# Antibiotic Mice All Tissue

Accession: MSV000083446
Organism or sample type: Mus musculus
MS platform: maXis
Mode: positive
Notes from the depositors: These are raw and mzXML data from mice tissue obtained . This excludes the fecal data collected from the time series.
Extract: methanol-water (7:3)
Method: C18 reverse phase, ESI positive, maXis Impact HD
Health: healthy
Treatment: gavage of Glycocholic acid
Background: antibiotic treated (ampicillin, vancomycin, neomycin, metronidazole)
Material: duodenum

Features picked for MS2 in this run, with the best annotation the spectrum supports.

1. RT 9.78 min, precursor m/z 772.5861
86.0944 10
164.0118 6
184.0742 100 C12H10NO+
185.0780 11
385.2720 6 C25H37O3+
388.2619 5 C27H34NO+
414.8938 5
520.2770 6
606.4667 6
627.5384 5
628.5259 6 C40H70NO4+
758.5613 6
772.5957 7
Assignment: C43H83NO8P+; most likely C43H82NO8P as [M+H]+. No structure assigned. Class: Glycerophospholipids. (p = 0.95)

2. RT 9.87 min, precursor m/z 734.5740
95.0862 2
109.1026 2
135.1140 2
149.1342 2
184.0738 18 C12H10NO+
252.2665 7 C17H34N+
254.2525 2
254.2759 2
264.2681 29 C18H34N+
265.2509 18 C18H33O+
266.2533 3
270.2783 4
272.2535 9
273.2479 2
282.2771 100 C18H36NO+
283.2822 24
284.2903 2
300.2879 36 C18H38NO2+
301.2951 5
314.2627 9
318.2987 9 C18H40NO3+
324.2841 2
344.2780 3
506.4407 2
506.4884 2
518.4886 4
536.5016 21 C34H66NO3+
537.5073 7
538.5118 2
554.3988 3
554.5092 98 C34H68NO4+
555.5147 40
556.5165 6
572.5237 29 C34H70NO5+
573.5175 11
574.5340 2
Assignment: C40H80NO10+; most likely C40H79NO10 as [M+H]+. No structure assigned. Class: Sphingolipids. (p = 0.99)

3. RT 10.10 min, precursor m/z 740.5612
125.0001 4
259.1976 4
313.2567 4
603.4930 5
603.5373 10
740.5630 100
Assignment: [M+Na]+ of HexCer 34:0;O3, C40H79NO9. Another ion of the same compound would help confirm this. (p = 0.93)

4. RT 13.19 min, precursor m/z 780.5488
86.0972 4
126.0187 3
146.9815 68 C2H5NaO4P+
147.9638 2
147.9847 4
161.1309 2
164.9952 2
184.0719 100
186.0887 2
200.8615 2
235.0770 1
239.2413 3
262.1094 1
300.1229 1
309.2153 1
337.2541 4
338.2517 1
366.1672 2
462.2608 4 C22H41NO7P+
465.2392 4
466.2421 3
478.3245 2
480.2715 6 C22H43NO8P+
524.2833 2
575.5036 14 C40H65NO+•
576.4374 2
576.5101 3
577.5011 2
597.4862 27 C39H65O4+
598.4887 16 C33H70NNaO4P+
599.4846 4
721.4728 27 C39H71NaO8P+ loss of C3H9N
722.4723 17 C38H70NNaO8P+ loss of C4H10
723.4881 3
778.5667 1
780.5539 36 C42H80NNaO8P+ (precursor)
Assignment: The ion is C42H80NNaO8P+. Class: Glycerophospholipids. (p = 0.98)
